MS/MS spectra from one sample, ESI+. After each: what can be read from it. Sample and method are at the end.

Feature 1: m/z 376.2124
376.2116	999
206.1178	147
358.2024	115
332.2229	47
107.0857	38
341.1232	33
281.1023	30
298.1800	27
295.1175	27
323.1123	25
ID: Likely formula C21H29NO5 ([M+H]+, ion C21H30NO5+). (p = 0.75). Retention 5.0 min.
Peak assignments: 376.2116 = precursor | 358.2024 = C21H28NO4+ (loss of H2O) | 332.2229 = C20H30NO3+ (loss of CO2) | 298.1800 = C19H24NO2+ (loss of C2H6O3) | 206.1178 = C12H16NO2+ (loss of C9H14O3) | 107.0857 = C8H11+

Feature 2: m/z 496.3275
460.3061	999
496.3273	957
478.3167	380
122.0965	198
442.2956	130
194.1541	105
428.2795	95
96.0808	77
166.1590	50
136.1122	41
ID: Likely formula C27H45NO7 ([M+H]+, ion C27H46NO7+). (p = 0.85). Retention 5.1 min.
Peak assignments: 496.3273 = precursor | 478.3167 = C27H44NO6+ (loss of H2O) | 460.3061 = C27H42NO5+ (loss of 2 H2O) | 442.2956 = C27H40NO4+ (loss of 3 H2O) | 428.2795 = C26H38NO4+ (loss of CH8O3) | 194.1541 = C12H20NO+ | 166.1590 = C11H20N+ | 136.1122 = C9H14N+ | 122.0965 = C8H12N+ | 96.0808 = C6H10N+

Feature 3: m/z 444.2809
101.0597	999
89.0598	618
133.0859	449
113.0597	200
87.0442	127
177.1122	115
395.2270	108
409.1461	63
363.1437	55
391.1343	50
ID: Likely formula C19H38O10 ([M+NH4]+, ion C19H42NO10+). (p = 0.96). Retention 5.2 min.
Chance of each structure for C19H38O10 [M+NH4]+: COC(=O)CCCOCCOCCOCCOCCOCCOCCOCCO (in silico) (7%) | CCOC(=O)CCOCCOCCOCCOCCOCCOCCOCCO (6%) | not listed (87%)
Peak assignments: 395.2270 = C18H35O9+ (loss of CH7NO) | 177.1122 = C8H17O4+ | 133.0859 = C6H13O3+ | 113.0597 = C6H9O2+ | 101.0597 = C5H9O2+ | 89.0598 = C4H9O2+ | 87.0442 = C4H7O2+

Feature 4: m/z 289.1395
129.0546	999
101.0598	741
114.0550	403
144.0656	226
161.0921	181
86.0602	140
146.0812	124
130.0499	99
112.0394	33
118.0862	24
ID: Tentative composition C12H21N2O6+. (p = 0.56). Retention 5.4 min.
Peak assignments: 161.0921 = C6H13N2O3+ (loss of C6H8O3) | 146.0812 = C6H12NO3+ (loss of C6H9NO3) | 144.0656 = C6H10NO3+ (loss of C6H11NO3) | 130.0499 = C5H8NO3+ (loss of C7H13NO3) | 129.0546 = C6H9O3+ (loss of C6H12N2O3) | 114.0550 = C5H8NO2+ (loss of C7H13NO4) | 101.0598 = C5H9O2+ (loss of C7H12N2O4) | 86.0602 = C4H8NO+

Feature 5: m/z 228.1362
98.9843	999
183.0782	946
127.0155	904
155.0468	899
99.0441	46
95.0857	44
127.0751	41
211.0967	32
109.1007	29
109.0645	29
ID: Likely formula C8H19O4P ([M+NH4]+, ion C8H23NO4P+). (p = 0.96). Retention 5.4 min.
Chance of each structure for C8H19O4P [M+NH4]+: butyl diethyl phosphate, CCCCOP(=O)(OCC)OCC (40%) | diethyl 2-methylpropyl phosphate, CCOP(=O)(OCC)OCC(C)C (3%) | not listed (57%)
Peak assignments: 183.0782 = C6H16O4P+ (loss of C2H7N) | 155.0468 = C4H12O4P+ (loss of C4H11N) | 127.0155 = C2H8O4P+ (loss of C6H15N) | 98.9843 = H4O4P+ (loss of C8H19N) | 95.0857 = C7H11+ (loss of CH12NO4P)

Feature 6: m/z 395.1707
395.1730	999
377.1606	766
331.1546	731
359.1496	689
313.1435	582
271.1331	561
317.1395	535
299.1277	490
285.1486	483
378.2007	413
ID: No annotation. Retention 5.5 min.

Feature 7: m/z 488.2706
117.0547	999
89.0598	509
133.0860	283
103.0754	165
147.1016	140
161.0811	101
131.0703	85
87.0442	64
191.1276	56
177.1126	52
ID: Likely formula C20H38O12 ([M+NH4]+, ion C20H42NO12+). (p = 0.95). Retention 5.5 min.
Chance of each structure for C20H38O12 [M+NH4]+: O=C(O)CCOCCOCCOCCOCCOCCOCCOCCOCCC(=O)O (30%) | COC(=O)COCCOCCOCCOCCOCCOCCOCCOCC(=O)OC (30%) | not listed (40%)
Peak assignments: 191.1276 = C9H19O4+ | 177.1126 = C8H17O4+ | 161.0811 = C7H13O4+ | 147.1016 = C7H15O3+ | 133.0860 = C6H13O3+ | 131.0703 = C6H11O3+ | 117.0547 = C5H9O3+ | 103.0754 = C5H11O2+ | 89.0598 = C4H9O2+ | 87.0442 = C4H7O2+

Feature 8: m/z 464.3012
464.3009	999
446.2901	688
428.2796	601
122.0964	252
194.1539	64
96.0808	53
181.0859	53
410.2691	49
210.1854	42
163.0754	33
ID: The ion is C26H42NO6+. (p = 1.00). Retention 5.5 min.
Peak assignments: 464.3009 = precursor | 446.2901 = C26H40NO5+ (loss of H2O) | 428.2796 = C26H38NO4+ (loss of 2 H2O) | 410.2691 = C26H36NO3+ (loss of 3 H2O) | 210.1854 = C13H24NO+ | 194.1539 = C12H20NO+ | 181.0859 = C10H13O3+ | 163.0754 = C10H11O2+ | 122.0964 = C8H12N+ | 96.0808 = C6H10N+

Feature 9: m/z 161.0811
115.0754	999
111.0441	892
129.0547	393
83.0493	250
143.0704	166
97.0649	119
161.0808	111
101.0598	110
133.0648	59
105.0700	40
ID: The ion is C7H13O4+. May be an in-source fragment. (p = 1.00). Retention 5.7 min.
Peak assignments: 161.0808 = precursor | 143.0704 = C7H11O3+ (loss of H2O) | 129.0547 = C6H9O3+ (loss of CH4O) | 115.0754 = C6H11O2+ (loss of CH2O2) | 111.0441 = C6H7O2+ (loss of CH6O2) | 101.0598 = C5H9O2+ (loss of C2H4O2) | 97.0649 = C6H9O+ (loss of CH2O2 + H2O) | 83.0493 = C5H7O+ (loss of C2H6O3)

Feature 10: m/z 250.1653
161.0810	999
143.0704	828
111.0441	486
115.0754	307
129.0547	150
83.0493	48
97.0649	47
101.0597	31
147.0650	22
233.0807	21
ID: Likely formula C11H20O5 ([M+NH4]+, ion C11H24NO5+). (p = 0.99). Retention 5.7 min.
Chance of each structure for C11H20O5 [M+NH4]+: 7-(4-hydroxybutoxy)-7-oxoheptanoic acid, O=C(O)CCCCCC(=O)OCCCCO (11%) | 6-O-(4-hydroxybutyl) 1-O-methyl hexanedioate, COC(=O)CCCCC(=O)OCCCCO (8%) | not listed (81%)
Peak assignments: 161.0810 = C7H13O4+ (loss of C4H11NO) | 129.0547 = C6H9O3+ (loss of C5H15NO2) | 115.0754 = C6H11O2+ (loss of C5H13NO3) | 111.0441 = C6H7O2+ (loss of C5H17NO3) | 97.0649 = C6H9O+ (loss of C5H15NO4) | 83.0493 = C5H7O+ (loss of C6H17NO4)

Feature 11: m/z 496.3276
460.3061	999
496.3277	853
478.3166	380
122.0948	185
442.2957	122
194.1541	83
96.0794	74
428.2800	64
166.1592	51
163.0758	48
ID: Likely formula C27H45NO7 ([M+H]+, ion C27H46NO7+). (p = 0.84). Retention 5.7 min.
Peak assignments: 496.3277 = precursor | 478.3166 = C27H44NO6+ (loss of H2O) | 460.3061 = C27H42NO5+ (loss of 2 H2O) | 442.2957 = C27H40NO4+ (loss of 3 H2O) | 428.2800 = C26H38NO4+ (loss of CH8O3) | 194.1541 = C12H20NO+ | 166.1592 = C11H20N+ | 163.0758 = C10H11O2+

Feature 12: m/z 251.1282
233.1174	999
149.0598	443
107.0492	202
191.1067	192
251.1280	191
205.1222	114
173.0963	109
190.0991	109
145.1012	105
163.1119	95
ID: Level 3: related to the [M+H]+ ion of parthenolide, C=C1C(=O)OC2C1CCC(C)=CCCC1(C)OC21, with +O -CH2 (+1.9793 Da). That gives C14H18O4 ([M+H]+). The link is tentative. Retention 5.8 min.
Peak assignments: 251.1280 = precursor | 233.1174 = C14H17O3+ (loss of H2O) | 205.1222 = C13H17O2+ (loss of CH2O2) | 191.1067 = C12H15O2+ (loss of C2H4O2) | 173.0963 = C12H13O+ (loss of C2H6O3) | 163.1119 = C11H15O+ (loss of C3H4O3) | 149.0598 = C9H9O2+ (loss of C5H10O2) | 145.1012 = C11H13+ (loss of C3H6O4) | 107.0492 = C7H7O+ (loss of C7H12O3)

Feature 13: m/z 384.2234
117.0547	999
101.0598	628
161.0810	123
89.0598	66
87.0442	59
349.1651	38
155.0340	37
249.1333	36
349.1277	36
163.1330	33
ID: Likely formula C16H30O9 ([M+NH4]+, ion C16H34NO9+). (p = 0.91). Retention 5.8 min.
Chance of each structure for C16H30O9 [M+NH4]+: CCOC(=O)CCOCCOCCOCCOCCOCC(=O)OC (10%) | COC(=O)COCCOCCOCCOCCOCCOCC(C)=O (in silico) (5%) | not listed (85%)
Peak assignments: 161.0810 = C7H13O4+ | 117.0547 = C5H9O3+ | 101.0598 = C5H9O2+ | 89.0598 = C4H9O2+ | 87.0442 = C4H7O2+

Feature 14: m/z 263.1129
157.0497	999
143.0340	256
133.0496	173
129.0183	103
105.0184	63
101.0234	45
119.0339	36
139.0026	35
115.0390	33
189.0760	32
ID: Likely formula C11H18O7 ([M+H]+, ion C11H19O7+). (p = 1.00). Retention 5.8 min.
Peak assignments: 157.0497 = C7H9O4+ (loss of C4H10O3) | 143.0340 = C6H7O4+ (loss of C5H12O3) | 133.0496 = C5H9O4+ (loss of C6H10O3) | 129.0183 = C5H5O4+ (loss of C6H14O3) | 105.0184 = C3H5O4+ (loss of C8H14O3) | 101.0234 = C4H5O3+ (loss of C7H14O4)

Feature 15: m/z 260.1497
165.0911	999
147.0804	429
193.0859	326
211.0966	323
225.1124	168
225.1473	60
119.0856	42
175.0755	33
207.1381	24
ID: The ion is C12H22NO5+. (p = 1.00). Retention 5.8 min.
Peak assignments: 225.1124 = C12H17O4+ (loss of H2O + NH3) | 211.0966 = C11H15O4+ (loss of CH7NO) | 193.0859 = C11H13O3+ (loss of CH9NO2) | 165.0911 = C10H13O2+ (loss of C2H9NO3) | 147.0804 = C10H11O+ (loss of C2H11NO4) | 119.0856 = C9H11+ (loss of C3H11NO5)

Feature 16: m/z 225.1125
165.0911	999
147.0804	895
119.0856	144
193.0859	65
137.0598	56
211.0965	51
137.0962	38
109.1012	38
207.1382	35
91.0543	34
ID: The ion is C12H17O4+. (p = 1.00). Retention 5.8 min.
Peak assignments: 211.0965 = C11H15O4+ (loss of CH2) | 193.0859 = C11H13O3+ (loss of CH4O) | 165.0911 = C10H13O2+ (loss of C2H4O2) | 147.0804 = C10H11O+ (loss of C2H6O3) | 137.0598 = C8H9O2+ (loss of C4H8O2) | 119.0856 = C9H11+ (loss of C3H6O4)

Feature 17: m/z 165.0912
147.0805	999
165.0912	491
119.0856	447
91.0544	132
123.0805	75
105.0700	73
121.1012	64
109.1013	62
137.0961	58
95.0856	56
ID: The ion is C10H13O2+. (p = 1.00) Possibly an in-source product of scan 15. Retention 5.9 min.
Peak assignments: 165.0912 = precursor | 147.0805 = C10H11O+ (loss of H2O) | 137.0961 = C9H13O+ (loss of CO) | 123.0805 = C8H11O+ (loss of C2H2O) | 121.1012 = C9H13+ (loss of CO2) | 119.0856 = C9H11+ (loss of CH2O2) | 109.1013 = C8H13+ (loss of C2O2) | 105.0700 = C8H9+ (loss of C2H4O2) | 95.0856 = C7H11+ (loss of C3H2O2) | 91.0544 = C7H7+ (loss of C3H6O2)

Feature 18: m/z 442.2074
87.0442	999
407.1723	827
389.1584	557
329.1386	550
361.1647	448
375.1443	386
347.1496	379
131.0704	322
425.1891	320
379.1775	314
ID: Likely formula C21H28O9 ([M+NH4]+, ion C21H32NO9+). (p = 0.97). Retention 5.9 min.
Peak assignments: 375.1443 = C20H23O7+ (loss of CH9NO2) | 361.1647 = C20H25O6+ (loss of CH7NO3) | 347.1496 = C19H23O6+ (loss of C2H9NO3) | 329.1386 = C19H21O5+ (loss of C2H11NO4) | 131.0704 = C6H11O3+ | 87.0442 = C4H7O2+

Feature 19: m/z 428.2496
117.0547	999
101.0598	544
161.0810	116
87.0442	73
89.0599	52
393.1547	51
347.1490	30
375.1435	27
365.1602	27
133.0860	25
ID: Likely formula C18H34O10 ([M+NH4]+, ion C18H38NO10+). (p = 0.91). Retention 6.0 min.
Chance of each structure for C18H34O10 [M+NH4]+: COC(=O)COCCOCCOCCOCCOCCOCCOCC(C)=O (in silico) (7%) | CCOC(=O)CCOCCOCCOCCOCCOCCOCC(=O)OC (6%) | not listed (87%)
Peak assignments: 161.0810 = C7H13O4+ | 117.0547 = C5H9O3+ | 101.0598 = C5H9O2+ | 89.0599 = C4H9O2+ | 87.0442 = C4H7O2+

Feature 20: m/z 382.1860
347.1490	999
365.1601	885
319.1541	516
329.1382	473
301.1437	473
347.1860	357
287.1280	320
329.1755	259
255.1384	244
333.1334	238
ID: Likely formula C19H24O7 ([M+NH4]+, ion C19H28NO7+). (p = 0.95). Retention 6.1 min.
Peak assignments: 365.1601 = C19H25O7+ (loss of NH3) | 347.1490 = C19H23O6+ (loss of H2O + NH3) | 333.1334 = C18H21O6+ (loss of CH7NO) | 329.1382 = C19H21O5+ (loss of 2 H2O + NH3) | 319.1541 = C18H23O5+ (loss of CH5NO2) | 301.1437 = C18H21O4+ (loss of CH7NO3) | 287.1280 = C17H19O4+ (loss of C2H9NO3) | 255.1384 = C17H19O2+ (loss of C2H9NO5)

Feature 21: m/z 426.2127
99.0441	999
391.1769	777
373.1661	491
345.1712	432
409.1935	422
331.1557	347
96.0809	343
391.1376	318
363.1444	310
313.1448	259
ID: The ion is C21H32NO8+. (p = 1.00). Retention 6.1 min.
Peak assignments: 363.1444 = C19H23O7+ (loss of C2H9NO) | 99.0441 = C5H7O2+

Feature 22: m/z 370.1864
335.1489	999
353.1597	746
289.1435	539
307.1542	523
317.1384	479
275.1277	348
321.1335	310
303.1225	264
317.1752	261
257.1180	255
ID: Likely formula C18H24O7 ([M+NH4]+, ion C18H28NO7+). (p = 0.96). Retention 6.1 min.
Peak assignments: 353.1597 = C18H25O7+ (loss of NH3) | 335.1489 = C18H23O6+ (loss of H2O + NH3) | 321.1335 = C17H21O6+ (loss of CH7NO) | 317.1384 = C18H21O5+ (loss of 2 H2O + NH3) | 307.1542 = C17H23O5+ (loss of CH5NO2) | 303.1225 = C17H19O5+ (loss of CH9NO2) | 289.1435 = C17H21O4+ (loss of CH7NO3) | 275.1277 = C16H19O4+ (loss of C2H9NO3) | 257.1180 = C16H17O3+ (loss of C2H11NO4)

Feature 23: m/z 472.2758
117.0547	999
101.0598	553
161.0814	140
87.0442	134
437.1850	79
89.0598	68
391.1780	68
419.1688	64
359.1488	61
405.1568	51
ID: Likely formula C20H38O11 ([M+NH4]+, ion C20H42NO11+). (p = 0.97). Retention 6.1 min.
Peak assignments: 161.0814 = C7H13O4+ | 117.0547 = C5H9O3+ | 101.0598 = C5H9O2+ | 89.0598 = C4H9O2+ | 87.0442 = C4H7O2+

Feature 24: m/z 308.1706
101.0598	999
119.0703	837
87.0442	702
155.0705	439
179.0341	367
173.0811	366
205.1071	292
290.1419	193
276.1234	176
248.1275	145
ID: Likely formula C13H22O7 ([M+NH4]+, ion C13H26NO7+). (p = 0.92). Retention 6.3 min.
Chance of each structure for C13H22O7 [M+NH4]+: COC(=O)CC(C)OC(=O)CC(C)OC(=O)CC(C)O (51%) | not listed (49%)
Peak assignments: 205.1071 = C9H17O5+ (loss of C4H9NO2) | 173.0811 = C8H13O4+ (loss of C5H13NO3) | 155.0705 = C8H11O3+ (loss of C5H15NO4) | 119.0703 = C5H11O3+ (loss of C8H15NO4) | 101.0598 = C5H9O2+ | 87.0442 = C4H7O2+

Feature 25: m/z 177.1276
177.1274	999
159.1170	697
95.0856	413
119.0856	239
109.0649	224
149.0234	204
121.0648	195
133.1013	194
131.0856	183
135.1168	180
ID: The ion is C12H17O+. (p = 1.00). Retention 6.3 min.
Peak assignments: 177.1274 = precursor | 159.1170 = C12H15+ (loss of H2O) | 135.1168 = C10H15+ (loss of C2H2O) | 133.1013 = C10H13+ (loss of C2H4O) | 131.0856 = C10H11+ (loss of C2H6O) | 121.0648 = C8H9O+ (loss of C4H8) | 119.0856 = C9H11+ (loss of C3H6O) | 109.0649 = C7H9O+ (loss of C5H8) | 95.0856 = C7H11+ (loss of C5H6O)

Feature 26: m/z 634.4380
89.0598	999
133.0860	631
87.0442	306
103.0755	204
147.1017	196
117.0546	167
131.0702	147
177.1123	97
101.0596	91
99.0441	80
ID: Likely formula C29H60O13 ([M+NH4]+, ion C29H64NO13+). (p = 0.94). Retention 6.4 min.
Peak assignments: 177.1123 = C8H17O4+ | 147.1017 = C7H15O3+ | 133.0860 = C6H13O3+ | 131.0702 = C6H11O3+ | 117.0546 = C5H9O3+ | 103.0755 = C5H11O2+ | 101.0596 = C5H9O2+ | 99.0441 = C5H7O2+ | 89.0598 = C4H9O2+ | 87.0442 = C4H7O2+

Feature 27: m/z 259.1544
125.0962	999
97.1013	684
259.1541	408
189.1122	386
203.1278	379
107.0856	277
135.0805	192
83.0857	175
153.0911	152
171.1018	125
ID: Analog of Diethyl 2-methyl-3-oxosuccinate (CCOC(=O)C(=O)C(C)C(=O)OCC); mass difference +56.0626, +C4H8. So [M+H]+ of C13H22O5. The scaffold is a hypothesis. Retention 6.4 min.
Peak assignments: 259.1541 = precursor | 203.1278 = C10H19O4+ (loss of C3H4O) | 153.0911 = C9H13O2+ (loss of C4H10O3) | 135.0805 = C9H11O+ (loss of C4H12O4) | 125.0962 = C8H13O+ (loss of C5H10O4) | 107.0856 = C8H11+ (loss of C5H12O5) | 97.1013 = C7H13+ (loss of C6H10O5) | 83.0857 = C6H11+ (loss of C7H12O5)

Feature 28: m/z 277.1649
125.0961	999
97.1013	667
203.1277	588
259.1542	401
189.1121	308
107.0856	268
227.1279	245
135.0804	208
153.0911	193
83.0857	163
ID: Likely formula C13H24O6 ([M+H]+, ion C13H25O6+). (p = 1.00). Retention 6.4 min.
Chance of each structure for C13H24O6 [M+H]+: 9-O-(2,3-dihydroxypropyl) 1-O-methyl nonanedioate, COC(=O)CCCCCCCC(=O)OCC(O)CO (in silico) (7%) | not listed (93%)
Peak assignments: 259.1542 = C13H23O5+ (loss of H2O) | 227.1279 = C12H19O4+ (loss of CH6O2) | 203.1277 = C10H19O4+ (loss of C3H6O2) | 189.1121 = C9H17O4+ (loss of C4H8O2) | 135.0804 = C9H11O+ (loss of C4H14O5) | 125.0961 = C8H13O+ (loss of C5H12O5) | 107.0856 = C8H11+ (loss of C5H14O6) | 97.1013 = C7H13+ (loss of C6H12O6) | 83.0857 = C6H11+ (loss of C7H14O6)

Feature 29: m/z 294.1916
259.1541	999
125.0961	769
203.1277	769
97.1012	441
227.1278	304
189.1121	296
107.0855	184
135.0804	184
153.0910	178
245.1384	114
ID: Likely formula C13H24O6 ([M+NH4]+, ion C13H28NO6+). (p = 0.99). Retention 6.5 min.
Chance of each structure for C13H24O6 [M+NH4]+: 9-O-(2,3-dihydroxypropyl) 1-O-methyl nonanedioate, COC(=O)CCCCCCCC(=O)OCC(O)CO (in silico) (9%) | COC(=O)CCCCCCCC(=O)OC(CO)CO (in silico) (3%) | not listed (88%)
Peak assignments: 259.1541 = C13H23O5+ (loss of H2O + NH3) | 245.1384 = C12H21O5+ (loss of CH7NO) | 227.1278 = C12H19O4+ (loss of CH9NO2) | 203.1277 = C10H19O4+ (loss of C3H9NO2) | 189.1121 = C9H17O4+ (loss of C4H11NO2) | 153.0910 = C9H13O2+ (loss of C4H15NO4) | 135.0804 = C9H11O+ (loss of C4H17NO5) | 125.0961 = C8H13O+ (loss of C5H15NO5) | 107.0855 = C8H11+ (loss of C5H17NO6) | 97.1012 = C7H13+ (loss of C6H15NO6)

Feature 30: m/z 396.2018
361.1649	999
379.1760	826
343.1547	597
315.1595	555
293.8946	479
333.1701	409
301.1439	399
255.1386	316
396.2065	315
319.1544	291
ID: The ion is C20H30NO7+. (p = 1.00). Retention 6.5 min.
Peak assignments: 396.2065 = precursor | 379.1760 = C20H27O7+ (loss of NH3) | 361.1649 = C20H25O6+ (loss of H2O + NH3) | 343.1547 = C20H23O5+ (loss of 2 H2O + NH3) | 333.1701 = C19H25O5+ (loss of CH5NO2) | 319.1544 = C18H23O5+ (loss of C2H7NO2) | 315.1595 = C19H23O4+ (loss of CH7NO3) | 301.1439 = C18H21O4+ (loss of C2H9NO3) | 255.1386 = C17H19O2+ (loss of C3H11NO5)

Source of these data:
Source given for the study: environmental samples
Acquired on: Q Exactive
Preparation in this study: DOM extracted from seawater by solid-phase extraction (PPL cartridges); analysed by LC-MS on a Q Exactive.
Extract: solid-phase extraction (PPL)
Material: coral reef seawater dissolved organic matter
Setting: coral reef
Method: Q Exactive LC-MS
Project: DOM - Curacao Coral Reef
Keywords: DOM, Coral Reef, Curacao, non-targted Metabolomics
